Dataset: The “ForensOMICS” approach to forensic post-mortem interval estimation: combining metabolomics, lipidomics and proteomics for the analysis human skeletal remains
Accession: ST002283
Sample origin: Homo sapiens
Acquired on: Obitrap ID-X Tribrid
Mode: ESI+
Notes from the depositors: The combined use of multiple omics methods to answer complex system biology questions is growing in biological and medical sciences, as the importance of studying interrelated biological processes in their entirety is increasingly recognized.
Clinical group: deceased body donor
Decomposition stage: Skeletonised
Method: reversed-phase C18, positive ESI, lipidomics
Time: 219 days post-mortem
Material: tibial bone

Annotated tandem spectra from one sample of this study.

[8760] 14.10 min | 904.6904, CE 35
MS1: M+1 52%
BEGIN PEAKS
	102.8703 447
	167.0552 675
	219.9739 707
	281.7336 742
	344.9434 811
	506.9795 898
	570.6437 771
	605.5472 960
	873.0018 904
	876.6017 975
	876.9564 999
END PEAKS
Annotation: Not annotated.

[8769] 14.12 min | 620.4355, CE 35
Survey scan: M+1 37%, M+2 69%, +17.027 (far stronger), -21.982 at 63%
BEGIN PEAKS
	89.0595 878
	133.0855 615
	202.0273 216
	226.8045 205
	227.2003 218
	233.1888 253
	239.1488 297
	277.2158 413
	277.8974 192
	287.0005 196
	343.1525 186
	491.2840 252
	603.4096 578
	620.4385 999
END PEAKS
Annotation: Ion C32H62NO10+, likely [M+NH4]+ of C32H58O10; structure open. Confidence 0.93.
Peak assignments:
  89.0595 C4H9O2+
  227.2003 C14H27O2+
  233.1888 C16H25O+
  239.1488 C10H23O6+
  277.2158 C18H29O2+
  491.2840 C24H43O10+
  603.4096 C32H59O10+ (NH3 lost)
  620.4385 precursor
Ranked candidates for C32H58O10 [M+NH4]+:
  Igepal CA, CC(C)(C)CC(C)(C)c1ccc(OCCOCCOCCOCCOCCOCCOCCOCCOCCO)cc1 (0.29)
  CCCCCCCCc1ccc(OCCOCCOCCOCCOCCOCCOCCOCCOCCO)cc1 (0.17)
  CCCCCCCCc1ccccc1OCCOCCOCCOCCOCCOCCOCCOCCOCCO (0.03)
  something else (0.51)

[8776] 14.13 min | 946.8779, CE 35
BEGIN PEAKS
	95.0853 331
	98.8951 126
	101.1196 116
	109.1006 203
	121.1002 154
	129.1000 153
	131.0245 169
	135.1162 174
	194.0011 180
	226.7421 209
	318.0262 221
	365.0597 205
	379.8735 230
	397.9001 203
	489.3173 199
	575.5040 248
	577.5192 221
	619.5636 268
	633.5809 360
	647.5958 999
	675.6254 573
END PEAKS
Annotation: [M+NH4]+ of TG 57:2, C60H112O6 (rule-based lipid annotation).
Peak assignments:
  95.0853 C7H11+
  109.1006 C8H13+
  121.1002 C9H13+
  135.1162 C10H15+
  577.5192 C37H69O4+
  619.5636 C40H75O4+
  633.5809 C41H77O4+
  647.5958 C42H79O4+
  675.6254 C44H83O4+

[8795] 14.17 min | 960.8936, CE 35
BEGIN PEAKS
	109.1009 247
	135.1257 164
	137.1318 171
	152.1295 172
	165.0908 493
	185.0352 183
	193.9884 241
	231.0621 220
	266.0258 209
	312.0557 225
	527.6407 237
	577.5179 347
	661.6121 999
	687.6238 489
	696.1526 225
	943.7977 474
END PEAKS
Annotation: triacylglycerol; TG 58:2; C61H114O6; [M+NH4]+.
Peak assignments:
  109.1009 C8H13+
  137.1318 C10H17+
  165.0908 C10H13O2+
  577.5179 C37H69O4+
  661.6121 C43H81O4+

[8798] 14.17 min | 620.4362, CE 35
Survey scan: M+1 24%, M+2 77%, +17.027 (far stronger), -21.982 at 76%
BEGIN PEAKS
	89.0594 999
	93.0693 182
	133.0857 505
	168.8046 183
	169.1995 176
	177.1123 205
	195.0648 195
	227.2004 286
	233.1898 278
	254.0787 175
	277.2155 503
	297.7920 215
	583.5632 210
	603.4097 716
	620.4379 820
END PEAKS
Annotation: Ion C32H62NO10+, likely [M+NH4]+ of C32H58O10; structure open. Confidence 0.93.
Peak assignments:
  89.0594 C4H9O2+
  93.0693 C7H9+
  177.1123 C8H17O4+
  195.0648 C10H11O4+
  227.2004 C14H27O2+
  233.1898 C16H25O+
  254.0787 C12H14O6+•
  277.2155 C18H29O2+
  603.4097 C32H59O10+ (NH3 lost)
  620.4379 precursor
Ranked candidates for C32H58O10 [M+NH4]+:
  Igepal CA, CC(C)(C)CC(C)(C)c1ccc(OCCOCCOCCOCCOCCOCCOCCOCCOCCO)cc1 (0.29)
  CCCCCCCCc1ccc(OCCOCCOCCOCCOCCOCCOCCOCCOCCO)cc1 (0.17)
  CCCCCCCCc1ccccc1OCCOCCOCCOCCOCCOCCOCCOCCOCCO (0.03)
  something else (0.51)

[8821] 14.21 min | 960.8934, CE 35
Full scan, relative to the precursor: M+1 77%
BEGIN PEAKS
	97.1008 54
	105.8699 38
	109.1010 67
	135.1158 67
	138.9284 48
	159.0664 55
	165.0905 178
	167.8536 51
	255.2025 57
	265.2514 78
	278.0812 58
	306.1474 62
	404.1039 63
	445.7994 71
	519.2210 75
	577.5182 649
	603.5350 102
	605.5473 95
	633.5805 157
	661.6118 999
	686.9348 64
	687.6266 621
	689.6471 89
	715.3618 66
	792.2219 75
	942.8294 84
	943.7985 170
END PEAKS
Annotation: [M+NH4]+ of TG 58:2, C61H114O6 (rule-based lipid annotation).
Peak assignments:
  97.1008 C7H13+
  109.1010 C8H13+
  135.1158 C10H15+
  165.0905 C10H13O2+
  265.2514 C18H33O+
  577.5182 C37H69O4+
  603.5350 C39H71O4+
  605.5473 C39H73O4+
  633.5805 C41H77O4+
  661.6118 C43H81O4+
  687.6266 C45H83O4+

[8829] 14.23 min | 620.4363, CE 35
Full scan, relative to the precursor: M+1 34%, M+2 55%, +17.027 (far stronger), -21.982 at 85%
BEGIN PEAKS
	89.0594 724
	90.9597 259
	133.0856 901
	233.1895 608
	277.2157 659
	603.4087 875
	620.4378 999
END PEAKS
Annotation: Ion C32H62NO10+, likely [M+NH4]+ of C32H58O10; structure open. Confidence 0.94.
Peak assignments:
  89.0594 C4H9O2+
  233.1895 C16H25O+
  277.2157 C18H29O2+
  603.4087 C32H59O10+ (NH3 lost)
  620.4378 precursor
Ranked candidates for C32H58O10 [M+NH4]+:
  Igepal CA, CC(C)(C)CC(C)(C)c1ccc(OCCOCCOCCOCCOCCOCCOCCOCCOCCO)cc1 (0.29)
  CCCCCCCCc1ccc(OCCOCCOCCOCCOCCOCCOCCOCCOCCO)cc1 (0.17)
  CCCCCCCCc1ccccc1OCCOCCOCCOCCOCCOCCOCCOCCOCCO (0.03)
  something else (0.51)

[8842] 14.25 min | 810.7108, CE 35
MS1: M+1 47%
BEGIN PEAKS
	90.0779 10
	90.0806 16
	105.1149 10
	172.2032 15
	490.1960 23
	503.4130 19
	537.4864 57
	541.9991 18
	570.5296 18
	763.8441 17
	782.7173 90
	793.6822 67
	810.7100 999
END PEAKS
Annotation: Unknown.

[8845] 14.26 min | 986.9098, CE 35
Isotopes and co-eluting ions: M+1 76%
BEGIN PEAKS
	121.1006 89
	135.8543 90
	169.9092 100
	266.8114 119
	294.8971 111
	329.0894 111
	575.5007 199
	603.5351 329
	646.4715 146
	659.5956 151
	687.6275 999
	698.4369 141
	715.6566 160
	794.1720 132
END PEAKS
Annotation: [M+NH4]+ of TG 60:3, C63H116O6 (rule-based lipid annotation).
Peak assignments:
  121.1006 C9H13+
  575.5007 C37H67O4+
  659.5956 C43H79O4+
  687.6275 C45H83O4+
  715.6566 C47H87O4+

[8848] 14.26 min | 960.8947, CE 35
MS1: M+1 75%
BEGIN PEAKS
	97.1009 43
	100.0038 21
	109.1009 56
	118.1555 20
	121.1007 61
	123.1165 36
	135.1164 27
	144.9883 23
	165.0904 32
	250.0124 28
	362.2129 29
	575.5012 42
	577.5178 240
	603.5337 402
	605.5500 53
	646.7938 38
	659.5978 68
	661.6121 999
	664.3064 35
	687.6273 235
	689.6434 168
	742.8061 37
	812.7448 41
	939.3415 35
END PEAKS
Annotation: Lipid: TG 58:2 (C61H114O6, [M+NH4]+). Only the total of carbons and double bonds is known.
Peak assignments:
  97.1009 C7H13+
  109.1009 C8H13+
  121.1007 C9H13+
  575.5012 C37H67O4+
  577.5178 C37H69O4+
  603.5337 C39H71O4+
  605.5500 C39H73O4+
  661.6121 C43H81O4+
  687.6273 C45H83O4+
  689.6434 C45H85O4+

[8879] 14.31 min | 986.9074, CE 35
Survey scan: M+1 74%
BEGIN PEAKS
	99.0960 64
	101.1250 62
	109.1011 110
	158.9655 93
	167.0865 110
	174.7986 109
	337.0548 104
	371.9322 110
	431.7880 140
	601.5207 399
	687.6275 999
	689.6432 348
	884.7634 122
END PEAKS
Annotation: Lipid: TG 60:3 (C63H116O6, [M+NH4]+).
Peak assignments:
  109.1011 C8H13+
  687.6275 C45H83O4+
  689.6432 C45H85O4+

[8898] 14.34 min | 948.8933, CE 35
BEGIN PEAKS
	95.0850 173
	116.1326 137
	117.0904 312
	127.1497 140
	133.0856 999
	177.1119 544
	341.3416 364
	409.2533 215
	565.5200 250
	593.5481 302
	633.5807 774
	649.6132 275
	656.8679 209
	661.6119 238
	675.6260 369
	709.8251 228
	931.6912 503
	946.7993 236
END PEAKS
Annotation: Ion C60H118NO6+, likely [M+NH4]+ of C60H114O6; structure open. Confidence 1.00.
Peak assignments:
  95.0850 C7H11+
  117.0904 C6H13O2+
  341.3416 C22H45O2+
  593.5481 C38H73O4+
  633.5807 C41H77O4+
  649.6132 C42H81O4+
  661.6119 C43H81O4+
  675.6260 C44H83O4+

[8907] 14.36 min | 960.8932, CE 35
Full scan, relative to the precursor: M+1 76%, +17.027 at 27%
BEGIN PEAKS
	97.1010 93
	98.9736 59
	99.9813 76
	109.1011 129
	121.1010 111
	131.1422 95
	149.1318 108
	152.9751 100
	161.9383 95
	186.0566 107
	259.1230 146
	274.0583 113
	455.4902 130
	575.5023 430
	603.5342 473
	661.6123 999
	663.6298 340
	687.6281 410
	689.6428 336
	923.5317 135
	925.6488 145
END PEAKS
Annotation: triacylglycerol; TG 58:2; C61H114O6; [M+NH4]+.
Peak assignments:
  97.1010 C7H13+
  109.1011 C8H13+
  121.1010 C9H13+
  131.1422 C8H19O+
  149.1318 C11H17+
  575.5023 C37H67O4+
  603.5342 C39H71O4+
  661.6123 C43H81O4+
  687.6281 C45H83O4+
  689.6428 C45H85O4+

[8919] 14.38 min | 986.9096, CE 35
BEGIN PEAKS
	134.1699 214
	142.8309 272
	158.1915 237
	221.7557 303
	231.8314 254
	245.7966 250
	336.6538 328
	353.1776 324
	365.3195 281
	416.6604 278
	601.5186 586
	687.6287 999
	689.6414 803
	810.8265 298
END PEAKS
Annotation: The ion is C63H120NO6+. Confidence 1.00.
Peak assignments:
  365.3195 C27H41+
  601.5186 C39H69O4+
  687.6287 C45H83O4+
  689.6414 C45H85O4+
  810.8265 C52H108NO4+

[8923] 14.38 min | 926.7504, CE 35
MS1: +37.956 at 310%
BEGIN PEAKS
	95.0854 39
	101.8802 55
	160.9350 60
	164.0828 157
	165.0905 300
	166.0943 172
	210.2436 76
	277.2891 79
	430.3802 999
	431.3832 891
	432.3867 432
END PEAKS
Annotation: No annotation.

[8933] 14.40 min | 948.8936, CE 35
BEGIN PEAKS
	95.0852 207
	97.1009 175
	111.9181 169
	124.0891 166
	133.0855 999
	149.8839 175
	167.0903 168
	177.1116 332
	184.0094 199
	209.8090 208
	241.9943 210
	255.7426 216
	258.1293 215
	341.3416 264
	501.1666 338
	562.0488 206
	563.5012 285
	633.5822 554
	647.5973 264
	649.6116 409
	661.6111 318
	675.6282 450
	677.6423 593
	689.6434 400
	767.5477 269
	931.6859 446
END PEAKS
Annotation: Best ion formula, uncertain: C60H118NO6+.
Peak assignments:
  95.0852 C7H11+
  97.1009 C7H13+
  167.0903 C6H15O5+
  341.3416 C22H45O2+
  563.5012 C36H67O4+
  647.5973 C42H79O4+
  649.6116 C42H81O4+
  661.6111 C43H81O4+
  675.6282 C44H83O4+
  677.6423 C44H85O4+
  689.6434 C45H85O4+

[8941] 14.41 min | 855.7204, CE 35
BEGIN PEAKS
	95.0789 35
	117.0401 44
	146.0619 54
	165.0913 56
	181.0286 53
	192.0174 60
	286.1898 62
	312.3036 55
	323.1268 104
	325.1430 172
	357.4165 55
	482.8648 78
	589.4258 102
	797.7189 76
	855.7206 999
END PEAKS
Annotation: No annotation.

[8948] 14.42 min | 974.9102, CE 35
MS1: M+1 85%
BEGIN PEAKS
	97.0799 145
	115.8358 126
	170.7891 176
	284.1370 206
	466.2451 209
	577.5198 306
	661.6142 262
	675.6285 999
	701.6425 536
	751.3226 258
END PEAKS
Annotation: Level 3: TG 59:2 | C62H116O6 | [M+NH4]+.
Peak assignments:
  675.6285 C44H83O4+
  701.6425 C46H85O4+

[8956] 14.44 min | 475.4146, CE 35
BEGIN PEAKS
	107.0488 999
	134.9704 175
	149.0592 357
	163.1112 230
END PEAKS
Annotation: The ion is C31H55O3+. Confidence 1.00.
Peak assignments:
  107.0488 C7H7O+
  149.0592 C9H9O2+
  163.1112 C11H15O+

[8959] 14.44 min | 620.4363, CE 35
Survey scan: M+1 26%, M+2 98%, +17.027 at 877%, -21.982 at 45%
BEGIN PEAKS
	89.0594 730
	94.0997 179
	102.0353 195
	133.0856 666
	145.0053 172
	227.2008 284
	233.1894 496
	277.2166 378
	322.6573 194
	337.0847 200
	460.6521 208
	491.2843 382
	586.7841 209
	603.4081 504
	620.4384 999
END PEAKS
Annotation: Ion C32H62NO10+, likely [M+NH4]+ of C32H58O10; structure open. Confidence 0.92.
Peak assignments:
  89.0594 C4H9O2+
  227.2008 C14H27O2+
  233.1894 C16H25O+
  491.2843 C24H43O10+
  603.4081 C32H59O10+ (NH3 lost)
  620.4384 precursor
Ranked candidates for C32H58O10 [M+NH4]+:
  Igepal CA, CC(C)(C)CC(C)(C)c1ccc(OCCOCCOCCOCCOCCOCCOCCOCCOCCO)cc1 (0.29)
  CCCCCCCCc1ccc(OCCOCCOCCOCCOCCOCCOCCOCCOCCO)cc1 (0.17)
  CCCCCCCCc1ccccc1OCCOCCOCCOCCOCCOCCOCCOCCOCCO (0.03)
  something else (0.51)

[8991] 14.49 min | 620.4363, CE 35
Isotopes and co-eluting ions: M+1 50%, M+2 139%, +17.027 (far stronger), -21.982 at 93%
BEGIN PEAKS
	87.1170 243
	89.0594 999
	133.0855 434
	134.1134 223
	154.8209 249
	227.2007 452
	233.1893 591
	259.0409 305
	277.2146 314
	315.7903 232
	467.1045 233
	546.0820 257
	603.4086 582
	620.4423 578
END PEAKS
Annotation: Ion C32H62NO10+, likely [M+NH4]+ of C32H58O10; structure open. Confidence 0.91.
Peak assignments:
  87.1170 C6H15+
  89.0594 C4H9O2+
  227.2007 C14H27O2+
  233.1893 C16H25O+
  277.2146 C18H29O2+
  603.4086 C32H59O10+ (NH3 lost)
  620.4423 precursor
Ranked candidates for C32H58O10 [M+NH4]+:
  Igepal CA, CC(C)(C)CC(C)(C)c1ccc(OCCOCCOCCOCCOCCOCCOCCOCCOCCO)cc1 (0.28)
  CCCCCCCCc1ccc(OCCOCCOCCOCCOCCOCCOCCOCCOCCO)cc1 (0.17)
  CCCCCCCCc1ccccc1OCCOCCOCCOCCOCCOCCOCCOCCOCCO (0.03)
  something else (0.52)

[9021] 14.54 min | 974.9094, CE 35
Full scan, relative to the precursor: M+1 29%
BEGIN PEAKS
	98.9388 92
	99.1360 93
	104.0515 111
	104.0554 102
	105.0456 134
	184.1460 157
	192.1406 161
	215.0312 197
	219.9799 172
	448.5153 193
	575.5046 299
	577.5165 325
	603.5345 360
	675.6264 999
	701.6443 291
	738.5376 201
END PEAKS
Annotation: triacylglycerol; TG 59:2; C62H116O6; [M+NH4]+.
Peak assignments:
  577.5165 C37H69O4+
  603.5345 C39H71O4+
  675.6264 C44H83O4+
  701.6443 C46H85O4+
